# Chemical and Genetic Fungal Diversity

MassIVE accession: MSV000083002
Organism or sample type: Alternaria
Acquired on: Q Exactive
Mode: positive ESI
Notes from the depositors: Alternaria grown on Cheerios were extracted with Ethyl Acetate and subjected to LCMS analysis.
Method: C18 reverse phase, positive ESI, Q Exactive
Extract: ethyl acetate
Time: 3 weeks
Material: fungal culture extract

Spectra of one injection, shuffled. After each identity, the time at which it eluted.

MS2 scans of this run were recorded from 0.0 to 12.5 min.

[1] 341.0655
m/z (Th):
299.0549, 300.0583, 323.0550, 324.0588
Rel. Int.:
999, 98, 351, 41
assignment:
C16H11O6+ (loss of C2H2O), -, C18H11O6+ (loss of H2O), -
Interpretation: Composition C18H13O7+; not identified further. (p = 0.99). It comes off at 4.7 min.

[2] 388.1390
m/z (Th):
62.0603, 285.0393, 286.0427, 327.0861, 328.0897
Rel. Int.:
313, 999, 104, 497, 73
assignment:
C2H8NO+, C15H9O6+, -, C18H15O6+ (loss of C2H7NO), -
Interpretation: Level 4: C20H22NO7+. It comes off at 4.1 min.

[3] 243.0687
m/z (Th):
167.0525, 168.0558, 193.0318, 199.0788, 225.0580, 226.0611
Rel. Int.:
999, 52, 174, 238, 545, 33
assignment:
C9H11OS+ (loss of C2H4O3), -, C10H9O2S+ (loss of CH6O2), C10H15O2S+ (loss of CO2), C11H13O3S+ (loss of H2O), -
Interpretation: Composition C11H15O4S+; not identified further. (p = 0.99). It comes off at 3.6 min.

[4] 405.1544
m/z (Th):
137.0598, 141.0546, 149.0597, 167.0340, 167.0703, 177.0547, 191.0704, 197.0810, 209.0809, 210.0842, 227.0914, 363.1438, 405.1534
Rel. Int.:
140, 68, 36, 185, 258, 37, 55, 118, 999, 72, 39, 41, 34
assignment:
C8H9O2+, C7H9O3+, -, C8H7O4+, C9H11O3+, -, C11H11O3+, C10H13O4+, C11H13O4+, -, -, C19H23O7+ (loss of C2H2O), C21H25O8+ precursor
Interpretation: C21H25O8+; most likely C21H24O8 as [M+H]+. No structure assigned. (p = 0.94). It comes off at 4.6 min.
Candidates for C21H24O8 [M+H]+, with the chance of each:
  COc1c(C)c(O)c(CC2=C(O)C(C)(C)C(=O)C(C(C)=O)=C2O)c(O)c1C(C)=O (14%)
  Mallotophenone, COc1c(C)c(O)c(C(C)=O)c(O)c1Cc1c(O)c(C(C)=O)c(O)c(C)c1OC (12%)
  CC(=O)C1=C(O)C(C)(C)C(O)=C(CC2=C(O)C(C)(C)C(O)=C(C(C)=O)C2=O)C1=O (6%)
  COc1c(C)c(O)c(C(C)=O)c(O)c1CC1=C(O)C(C)(C)C(O)=C(C(C)=O)C1=O (3%)
  other (65%)

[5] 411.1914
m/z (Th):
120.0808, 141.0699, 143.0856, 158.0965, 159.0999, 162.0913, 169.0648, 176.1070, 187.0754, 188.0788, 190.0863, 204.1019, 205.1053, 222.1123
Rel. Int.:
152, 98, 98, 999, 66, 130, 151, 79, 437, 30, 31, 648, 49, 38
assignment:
C8H10N+, C11H9+, C11H11+, C11H12N+, -, C10H12NO+, C12H9O+, C11H14NO+, C12H11O2+, -, -, C12H14NO2+, -, -
Interpretation: C23H27N2O5+; most likely C23H26N2O5 as [M+H]+. No structure assigned. Class: Carboxylic acids and derivatives. (p = 0.97). It comes off at 3.9 min.

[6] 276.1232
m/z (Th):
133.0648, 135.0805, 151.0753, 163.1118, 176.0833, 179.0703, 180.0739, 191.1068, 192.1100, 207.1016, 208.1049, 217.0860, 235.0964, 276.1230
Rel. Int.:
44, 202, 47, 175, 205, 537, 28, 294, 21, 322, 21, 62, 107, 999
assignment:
C9H9O+, C9H11O+, C9H11O2+, C11H15O+, C11H12O2+•, C10H11O3+ (loss of C5H7NO), -, C12H15O2+ (loss of C3H3NO2), -, C12H15O3+ (loss of C3H3NO), -, C13H13O3+ (loss of C2H5NO), C13H15O4+ (loss of C2H3N), C15H18NO4+ precursor
Interpretation: Composition C15H18NO4+; not identified further. (p = 0.97). It comes off at 3.8 min.

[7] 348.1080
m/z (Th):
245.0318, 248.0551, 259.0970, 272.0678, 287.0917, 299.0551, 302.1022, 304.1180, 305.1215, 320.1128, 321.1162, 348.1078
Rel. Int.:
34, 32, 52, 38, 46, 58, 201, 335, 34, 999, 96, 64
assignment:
-, -, C15H15O4+ (loss of C2H3NO3), -, C16H15O5+ (loss of CH3NO2), C16H11O6+ (loss of CH7NO), C16H16NO5+ (loss of CH2O2), C16H18NO5+ (loss of CO2), -, C16H18NO6+ (loss of CO), -, C17H18NO7+ precursor
Interpretation: C17H18NO7+; most likely C17H17NO7 as [M+H]+. No structure assigned. (p = 0.93). It comes off at 4.9 min.

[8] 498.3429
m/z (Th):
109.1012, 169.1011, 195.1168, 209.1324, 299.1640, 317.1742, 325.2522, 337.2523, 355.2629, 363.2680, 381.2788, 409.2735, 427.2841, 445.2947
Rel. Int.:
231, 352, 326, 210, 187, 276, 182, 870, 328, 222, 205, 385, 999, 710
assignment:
C8H13+, C13H13+, C15H15+, C16H17+, -, -, -, C24H33O+, C24H35O2+, C26H35O+, C26H37O2+, C27H37O3+ (loss of H11NO4), C27H39O4+ (loss of H9NO3), C27H41O5+ (loss of 2 H2O + NH3)
Interpretation: C27H48NO7+; most likely C27H44O7 as [M+NH4]+. No structure assigned. Class: Steroids and steroid derivatives. (p = 0.97). It comes off at 4.3 min.

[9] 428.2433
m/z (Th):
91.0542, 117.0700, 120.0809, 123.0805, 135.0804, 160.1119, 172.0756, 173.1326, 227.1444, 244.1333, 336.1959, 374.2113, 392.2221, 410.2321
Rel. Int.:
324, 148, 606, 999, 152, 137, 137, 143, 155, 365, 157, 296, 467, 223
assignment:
C7H7+, C9H9+, C8H10N+, C8H11O+, C9H11O+, C11H14N+, C11H10NO+, C13H17+, -, C15H18NO2+, C22H26NO2+ (loss of C3H8O3), C25H28NO2+ (loss of 3 H2O), C25H30NO3+ (loss of 2 H2O), C25H32NO4+ (loss of H2O)
Interpretation: Composition C25H34NO5+; not identified further. (p = 1.00). It comes off at 4.8 min.

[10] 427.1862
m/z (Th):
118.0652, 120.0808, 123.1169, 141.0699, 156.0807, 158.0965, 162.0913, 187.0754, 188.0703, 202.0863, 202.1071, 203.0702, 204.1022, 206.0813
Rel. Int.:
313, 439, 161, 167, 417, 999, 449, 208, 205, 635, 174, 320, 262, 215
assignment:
C8H8N+, C8H10N+, C9H15+, C11H9+, C11H10N+, C11H12N+, C10H12NO+, C12H11O2+, C11H10NO2+, C12H12NO2+, C9H16NO4+, C12H11O3+, C12H14NO2+, C11H12NO3+
Interpretation: C23H27N2O6+; most likely C23H26N2O6 as [M+H]+. No structure assigned. Class: Carboxylic acids and derivatives. (p = 0.93). It comes off at 3.6 min.

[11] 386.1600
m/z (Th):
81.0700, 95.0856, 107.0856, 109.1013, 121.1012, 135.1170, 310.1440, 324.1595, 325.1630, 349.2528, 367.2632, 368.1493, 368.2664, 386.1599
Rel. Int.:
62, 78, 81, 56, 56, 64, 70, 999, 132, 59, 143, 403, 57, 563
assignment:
C6H9+, C7H11+, C8H11+, C8H13+, C9H13+, C10H15+, C19H20NO3+ (loss of C2H4O3), C20H22NO3+ (loss of CH2O3), -, -, -, C21H22NO5+ (loss of H2O), -, C21H24NO6+ precursor
Interpretation: C21H24NO6+; most likely C21H23NO6 as [M+H]+. No structure assigned. (p = 0.70). It comes off at 4.9 min.

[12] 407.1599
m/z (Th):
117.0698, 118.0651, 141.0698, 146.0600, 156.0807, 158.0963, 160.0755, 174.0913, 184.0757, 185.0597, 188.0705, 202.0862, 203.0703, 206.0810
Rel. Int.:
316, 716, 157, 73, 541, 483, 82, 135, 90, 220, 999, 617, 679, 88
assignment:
C9H9+, C8H8N+, C11H9+, C9H8NO+, C11H10N+, C11H12N+, C10H10NO+, C11H12NO+, C12H10NO+, C12H9O2+, C11H10NO2+, C12H12NO2+, C12H11O3+, C11H12NO3+
Interpretation: Composition C23H23N2O5+; not identified further. Another ion of the same compound would help confirm this. (p = 0.94). It comes off at 3.4 min.

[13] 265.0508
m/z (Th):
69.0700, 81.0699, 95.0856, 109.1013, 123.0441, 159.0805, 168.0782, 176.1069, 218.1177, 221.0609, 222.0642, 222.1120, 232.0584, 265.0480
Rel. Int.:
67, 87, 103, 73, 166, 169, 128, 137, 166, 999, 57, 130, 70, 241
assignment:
C5H9+, C6H9+, C7H11+, C8H13+, C7H7O2+, C11H11O+, C9H12O3+•, -, -, C10H14NaO2S+ (loss of CO2), -, -, -, C11H14NaO4S+ precursor
Interpretation: C11H14NaO4S+; most likely C11H14O4S as [M+Na]+. No structure assigned. Another ion of the same compound would help confirm this. (p = 0.92). It comes off at 3.6 min.

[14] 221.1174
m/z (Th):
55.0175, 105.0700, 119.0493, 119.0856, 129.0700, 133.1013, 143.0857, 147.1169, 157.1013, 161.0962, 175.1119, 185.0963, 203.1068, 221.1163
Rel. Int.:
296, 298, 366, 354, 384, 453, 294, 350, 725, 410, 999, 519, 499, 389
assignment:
C3H3O+, C8H9+, C8H7O+, C9H11+, C10H9+ (loss of C3H8O3), C10H13+ (loss of C3H4O3), C11H11+ (loss of C2H6O3), C11H15+ (loss of C2H2O3), C12H13+ (loss of CH2O2 + H2O), C11H13O+ (loss of C2H4O2), C12H15O+ (loss of CH2O2), C13H13O+ (loss of 2 H2O), C13H15O2+ (loss of H2O), C13H17O3+ precursor
Interpretation: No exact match. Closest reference: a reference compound, C=C1C(=O)OC2C1CCC(C)C(CCC(=O)O)C2(C)O ([M+H-2H2O]+ 247.1329), shifted by -26.0157 (-C2H2). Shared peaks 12, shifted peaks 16. That gives C13H17O3+. The link is tentative. It comes off at 4.5 min.

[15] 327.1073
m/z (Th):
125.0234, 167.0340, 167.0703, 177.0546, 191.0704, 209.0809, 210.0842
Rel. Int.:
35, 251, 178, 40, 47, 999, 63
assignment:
-, C8H7O4+, C9H11O3+, C10H9O3+, C11H11O3+, C11H13O4+, -
Interpretation: Tentative composition C15H19O8+. (p = 0.86). It comes off at 3.6 min.

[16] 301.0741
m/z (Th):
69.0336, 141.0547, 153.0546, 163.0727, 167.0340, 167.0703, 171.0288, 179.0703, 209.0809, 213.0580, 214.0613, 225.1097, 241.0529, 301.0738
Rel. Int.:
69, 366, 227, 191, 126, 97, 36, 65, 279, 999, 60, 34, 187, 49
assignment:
C4H5O+, C7H9O3+, C8H9O3+, -, C8H7O4+, C9H11O3+, -, C10H11O3+, C11H13O4+ (loss of C2H4O2S), C10H13O3S+ (loss of C3H4O3), -, -, C11H13O4S+ (loss of C2H4O2), C13H17O6S+ precursor
Interpretation: C13H17O6S+; most likely C13H16O6S as [M+H]+. No structure assigned. Class: Organooxygen compounds. (p = 0.98). It comes off at 3.7 min.
Candidates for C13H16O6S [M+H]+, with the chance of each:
  COc1cc(=O)oc(C)c1C(=O)CC(C)SCC(=O)O (in silico) (8%)
  COc1cc(=O)oc(C)c1C(=O)C(OC(C)=O)C(C)S (in silico) (3%)
  other (89%)

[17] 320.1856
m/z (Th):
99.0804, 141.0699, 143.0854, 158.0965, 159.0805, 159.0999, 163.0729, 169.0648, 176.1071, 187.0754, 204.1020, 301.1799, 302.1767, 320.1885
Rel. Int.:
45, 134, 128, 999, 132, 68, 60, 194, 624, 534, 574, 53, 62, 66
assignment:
C6H11O+, C11H9+, C11H11+, C11H12N+, C11H11O+, -, -, C12H9O+, C11H14NO+, C12H11O2+, C12H14NO2+, -, -, C18H26NO4+ precursor
Interpretation: Composition C18H26NO4+; not identified further. Class: Carboxylic acids and derivatives. (p = 1.00). It comes off at 4.3 min.

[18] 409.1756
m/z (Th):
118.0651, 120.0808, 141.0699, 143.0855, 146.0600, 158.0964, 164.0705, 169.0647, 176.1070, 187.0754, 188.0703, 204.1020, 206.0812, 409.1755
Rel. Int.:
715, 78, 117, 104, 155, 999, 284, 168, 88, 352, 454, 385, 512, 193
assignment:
C8H8N+, C8H10N+, C11H9+, C11H11+, C9H8NO+, C11H12N+, C9H10NO2+, C12H9O+, C11H14NO+, C12H11O2+, C11H10NO2+, C12H14NO2+, C11H12NO3+, C23H25N2O5+ precursor
Interpretation: Composition C23H25N2O5+; not identified further. Class: Carboxylic acids and derivatives. (p = 0.94). It comes off at 3.7 min.

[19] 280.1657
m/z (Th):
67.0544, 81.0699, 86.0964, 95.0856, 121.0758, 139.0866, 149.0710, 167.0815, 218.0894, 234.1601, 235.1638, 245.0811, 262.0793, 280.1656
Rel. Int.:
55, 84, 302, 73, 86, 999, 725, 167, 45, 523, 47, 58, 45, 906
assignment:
C5H7+, C6H9+, C5H12N+, C7H11+, C7H9N2+, C7H11N2O+, C8H9N2O+, C8H11N2O2+, -, C13H20N3O+ (loss of CH2O2), -, -, -, C14H22N3O3+ precursor
Interpretation: C14H22N3O3+; most likely C14H21N3O3 as [M+H]+. No structure assigned. Class: Carboxylic acids and derivatives. (p = 0.86). It comes off at 3.5 min.

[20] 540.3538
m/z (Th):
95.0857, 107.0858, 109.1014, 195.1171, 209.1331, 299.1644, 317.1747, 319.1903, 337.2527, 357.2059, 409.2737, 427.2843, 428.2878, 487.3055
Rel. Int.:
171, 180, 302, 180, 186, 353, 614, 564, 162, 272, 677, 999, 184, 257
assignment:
C7H11+, C8H11+, C8H13+, C15H15+, C16H17+, -, -, C19H27O4+, -, -, C27H37O3+, C27H39O4+, -, C29H43O6+ (loss of 2 H2O + NH3)
Interpretation: C29H50NO8+; most likely C29H46O8 as [M+NH4]+. No structure assigned. Class: Steroids and steroid derivatives. (p = 0.98). It comes off at 4.8 min.

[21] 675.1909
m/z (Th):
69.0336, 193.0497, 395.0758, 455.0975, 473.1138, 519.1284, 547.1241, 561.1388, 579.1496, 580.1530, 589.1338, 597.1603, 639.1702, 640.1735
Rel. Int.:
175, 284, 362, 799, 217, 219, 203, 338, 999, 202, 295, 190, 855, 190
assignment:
C4H5O+, C10H9O4+, C21H15O8+, C23H19O10+, C16H25O16+, -, C29H23O11+, C30H25O11+, C30H27O12+ (loss of C2H8O4), -, C31H25O12+ (loss of CH10O4), C30H29O13+ (loss of C2H6O3), C32H31O14+ (loss of 2 H2O), -
Interpretation: C32H35O16+; most likely C32H34O16 as [M+H]+. No structure assigned. (p = 0.98). It comes off at 4.8 min.
Candidates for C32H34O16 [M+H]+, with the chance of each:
  COC(=O)C12Oc3ccc(-c4ccc5c(c4O)C(=O)C4(O)C(O)CC(C)C(O)C4(C(=O)OC)O5)c(O)c3C(=O)C1(O)C(O)CC(C)C2O (15%)
  COC(=O)C1(C(O)C(C)CC(=O)O)CC(=O)c2c(ccc(-c3ccc(O)c4c3OC(C(=O)OC)(C(O)C(C)CC(=O)O)CC4=O)c2O)O1 (7%)
  COC(=O)C1(C(O)C(C)CC(=O)O)CC(=O)c2c(ccc(-c3ccc4c(c3O)C(=O)CC(C(=O)OC)(C(O)C(C)CC(=O)O)O4)c2O)O1 (7%)
  other (71%)

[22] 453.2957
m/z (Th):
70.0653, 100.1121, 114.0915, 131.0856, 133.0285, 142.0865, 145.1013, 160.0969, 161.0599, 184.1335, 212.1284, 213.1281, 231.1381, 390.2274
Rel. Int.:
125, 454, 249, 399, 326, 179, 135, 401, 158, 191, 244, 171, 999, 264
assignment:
-, C6H14N+, C6H12NO+, C10H11+, C8H5O2+, C7H12NO2+, C11H13+, C7H14NO3+, C10H9O2+, -, -, C15H17O+, C15H19O2+, C22H32NO5+ (loss of C2H9NO)
Interpretation: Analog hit: Berkedrimane B | CC(=O)NC(C(=O)OC1CCC(C)(C)C2CC=C3C(=O)OCC3(O)C12C)C(C)C | [M+NH4]+ | delta +28.0313 | +C2H4. 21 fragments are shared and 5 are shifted. So [M+NH4]+ of C24H37NO6. The link is tentative. It comes off at 5.0 min.

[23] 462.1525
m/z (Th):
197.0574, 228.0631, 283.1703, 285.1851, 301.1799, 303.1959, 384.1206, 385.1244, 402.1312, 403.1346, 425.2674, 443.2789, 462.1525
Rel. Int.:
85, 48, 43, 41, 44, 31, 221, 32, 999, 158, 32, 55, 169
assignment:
C11H10NaO2+, C11H11NNaO3+, C19H23O2+, -, -, -, C22H19NNaO4+ (loss of C2H6O3), -, C22H21NNaO5+ (loss of C2H4O2), -, -, -, C24H25NNaO7+ precursor
Interpretation: C24H25NNaO7+; most likely C24H25NO7 as [M+Na]+. No structure assigned. (p = 0.93). It comes off at 4.7 min.

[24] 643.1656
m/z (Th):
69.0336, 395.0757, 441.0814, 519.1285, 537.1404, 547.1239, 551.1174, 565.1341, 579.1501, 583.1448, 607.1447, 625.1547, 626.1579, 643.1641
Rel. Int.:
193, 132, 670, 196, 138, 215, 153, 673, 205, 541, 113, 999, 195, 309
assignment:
C4H5O+, C21H15O8+, C22H17O10+, C28H23O10+, C28H25O11+, C29H23O11+ (loss of C2H8O4), C28H23O12+ (loss of C3H8O3), C29H25O12+ (loss of C2H6O3), C30H27O12+ (loss of CH2O2 + H2O), C29H27O13+ (loss of C2H4O2), C31H27O13+ (loss of 2 H2O), C31H29O14+ (loss of H2O), -, C31H31O15+ precursor
Interpretation: C31H31O15+; most likely C31H30O15 as [M+H]+. No structure assigned. (p = 0.99). It comes off at 4.5 min.

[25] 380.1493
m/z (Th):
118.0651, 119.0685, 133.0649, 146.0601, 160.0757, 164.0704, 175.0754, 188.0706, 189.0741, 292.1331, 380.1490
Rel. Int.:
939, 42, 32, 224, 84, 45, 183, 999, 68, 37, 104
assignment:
C8H8N+, -, -, C9H8NO+, C10H10NO+, C9H10NO2+, C11H11O2+, C11H10NO2+, -, -, C22H22NO5+ precursor
Interpretation: Composition C22H22NO5+; not identified further. (p = 0.94). It comes off at 4.7 min.

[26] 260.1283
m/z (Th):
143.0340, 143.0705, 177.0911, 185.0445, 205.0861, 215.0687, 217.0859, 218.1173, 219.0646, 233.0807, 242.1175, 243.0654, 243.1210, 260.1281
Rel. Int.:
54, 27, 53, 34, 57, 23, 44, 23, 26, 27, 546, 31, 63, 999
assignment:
-, C7H11O3+, C11H13O2+ (loss of C4H5NO), -, C12H13O3+ (loss of C3H5N), -, C13H13O3+ (loss of C2H5N), C13H16NO2+ (loss of C2H2O), -, -, C15H16NO2+ (loss of H2O), -, -, C15H18NO3+ precursor
Interpretation: Composition C15H18NO3+; not identified further. (p = 1.00). It comes off at 3.7 min.
